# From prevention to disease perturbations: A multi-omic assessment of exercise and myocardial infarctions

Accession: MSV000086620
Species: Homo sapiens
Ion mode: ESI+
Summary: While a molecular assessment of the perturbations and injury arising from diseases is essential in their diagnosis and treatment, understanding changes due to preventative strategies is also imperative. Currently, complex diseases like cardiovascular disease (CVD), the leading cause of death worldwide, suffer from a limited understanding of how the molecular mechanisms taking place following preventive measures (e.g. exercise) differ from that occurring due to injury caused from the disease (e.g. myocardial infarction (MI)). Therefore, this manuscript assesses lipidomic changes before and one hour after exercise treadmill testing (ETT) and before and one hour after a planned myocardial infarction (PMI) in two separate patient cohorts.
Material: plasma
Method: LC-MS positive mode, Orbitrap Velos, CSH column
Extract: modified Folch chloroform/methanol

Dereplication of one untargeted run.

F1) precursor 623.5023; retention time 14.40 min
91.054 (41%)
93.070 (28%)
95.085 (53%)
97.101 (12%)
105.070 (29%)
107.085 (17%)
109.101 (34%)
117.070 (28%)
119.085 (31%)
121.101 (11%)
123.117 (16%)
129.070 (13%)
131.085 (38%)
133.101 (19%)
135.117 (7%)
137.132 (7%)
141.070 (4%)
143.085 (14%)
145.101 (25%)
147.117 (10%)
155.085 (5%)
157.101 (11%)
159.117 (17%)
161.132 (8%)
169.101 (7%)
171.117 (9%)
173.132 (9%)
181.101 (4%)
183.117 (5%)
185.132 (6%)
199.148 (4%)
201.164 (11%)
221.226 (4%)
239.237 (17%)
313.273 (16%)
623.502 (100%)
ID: C41H67O4+; most likely C41H68O5 as [M+H-H2O]+. No structure assigned. (p = 0.96).
Peaks:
  91.054 C7H7+
  93.070 C7H9+
  95.085 C7H11+
  97.101 C7H13+
  105.070 C8H9+
  107.085 C8H11+
  109.101 C8H13+
  117.070 C9H9+
  119.085 C9H11+
  121.101 C9H13+
  123.117 C9H15+
  129.070 C10H9+
  131.085 C10H11+
  133.101 C10H13+
  135.117 C10H15+
  137.132 C10H17+
  141.070 C11H9+
  143.085 C11H11+
  145.101 C11H13+
  147.117 C11H15+
  155.085 C12H11+
  157.101 C12H13+
  159.117 C12H15+
  161.132 C12H17+
  169.101 C13H13+
  171.117 C13H15+
  173.132 C13H17+
  181.101 C14H13+
  183.117 C14H15+
  185.132 C14H17+
  199.148 C15H19+
  201.164 C15H21+
  221.226 C16H29+
  239.237 C16H31O+
  313.273 C19H37O3+
  623.502 precursor

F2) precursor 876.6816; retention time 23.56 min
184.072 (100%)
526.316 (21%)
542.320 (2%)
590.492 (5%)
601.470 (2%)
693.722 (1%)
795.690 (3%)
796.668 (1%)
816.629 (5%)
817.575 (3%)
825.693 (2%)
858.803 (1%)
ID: Level 3: PC O-44:6 | C52H94NO7P | [M+H]+. Only the total of carbons and double bonds is known.
Peaks:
  184.072 C9H12O4+•
  590.492 C33H69NO5P+
  816.629 C49H87NO6P+ (C3H8O lost)

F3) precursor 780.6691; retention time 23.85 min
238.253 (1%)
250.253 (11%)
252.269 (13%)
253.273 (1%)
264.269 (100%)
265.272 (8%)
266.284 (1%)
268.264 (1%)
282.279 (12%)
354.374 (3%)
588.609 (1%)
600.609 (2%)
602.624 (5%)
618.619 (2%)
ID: Ion formula C47H90NO7+; adduct and structure open. Likely class: Sphingolipids. (p = 1.00).
Peaks:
  250.253 C17H32N+
  252.269 C17H34N+
  264.269 C18H34N+
  282.279 C18H36NO+
  602.624 C41H80NO+

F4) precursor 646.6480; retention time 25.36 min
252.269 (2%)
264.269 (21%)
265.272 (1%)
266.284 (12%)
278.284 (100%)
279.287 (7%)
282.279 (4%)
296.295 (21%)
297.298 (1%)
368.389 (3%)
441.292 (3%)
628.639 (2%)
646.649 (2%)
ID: Ion formula C43H84NO2+; adduct and structure open. Likely class: Sphingolipids. (p = 0.99).
Peaks:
  264.269 C18H34N+
  266.284 C18H36N+
  278.284 C19H36N+
  282.279 C18H36NO+
  296.295 C19H38NO+
  646.649 precursor

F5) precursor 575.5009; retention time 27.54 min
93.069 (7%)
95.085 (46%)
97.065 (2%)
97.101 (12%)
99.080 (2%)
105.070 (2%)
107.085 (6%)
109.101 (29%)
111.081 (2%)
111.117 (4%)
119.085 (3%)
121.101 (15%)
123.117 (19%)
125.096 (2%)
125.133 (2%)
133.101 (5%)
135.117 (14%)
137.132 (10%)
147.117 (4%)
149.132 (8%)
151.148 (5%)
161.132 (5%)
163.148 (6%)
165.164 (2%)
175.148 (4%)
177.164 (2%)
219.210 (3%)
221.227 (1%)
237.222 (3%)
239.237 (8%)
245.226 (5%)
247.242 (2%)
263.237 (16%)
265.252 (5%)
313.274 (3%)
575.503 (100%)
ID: C37H67O4+; most likely C37H68O5 as [M+H-H2O]+. No structure assigned. (p = 0.95).
Peaks:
  93.069 C7H9+
  95.085 C7H11+
  97.101 C7H13+
  107.085 C8H11+
  109.101 C8H13+
  111.081 C7H11O+
  111.117 C8H15+
  119.085 C9H11+
  121.101 C9H13+
  123.117 C9H15+
  133.101 C10H13+
  135.117 C10H15+
  137.132 C10H17+
  147.117 C11H15+
  149.132 C11H17+
  151.148 C11H19+
  161.132 C12H17+
  163.148 C12H19+
  165.164 C12H21+
  175.148 C13H19+
  177.164 C13H21+
  219.210 C16H27+
  237.222 C16H29O+
  239.237 C16H31O+
  245.226 C18H29+
  263.237 C18H31O+
  265.252 C18H33O+
  313.274 C19H37O3+
  575.503 precursor

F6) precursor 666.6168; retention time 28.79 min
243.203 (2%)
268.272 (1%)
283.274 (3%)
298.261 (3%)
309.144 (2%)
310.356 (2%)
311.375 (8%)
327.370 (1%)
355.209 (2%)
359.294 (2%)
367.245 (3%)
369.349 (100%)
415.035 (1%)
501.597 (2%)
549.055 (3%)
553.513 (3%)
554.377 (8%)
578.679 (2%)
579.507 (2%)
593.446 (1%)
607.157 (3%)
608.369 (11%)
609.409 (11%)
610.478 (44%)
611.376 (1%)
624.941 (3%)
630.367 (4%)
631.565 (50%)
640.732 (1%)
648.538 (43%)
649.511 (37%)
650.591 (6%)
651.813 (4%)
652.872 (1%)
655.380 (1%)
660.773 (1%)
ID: CE 18:2, C45H76O2, [M+NH4]+; cholesteryl ester by its class-specific fragments.
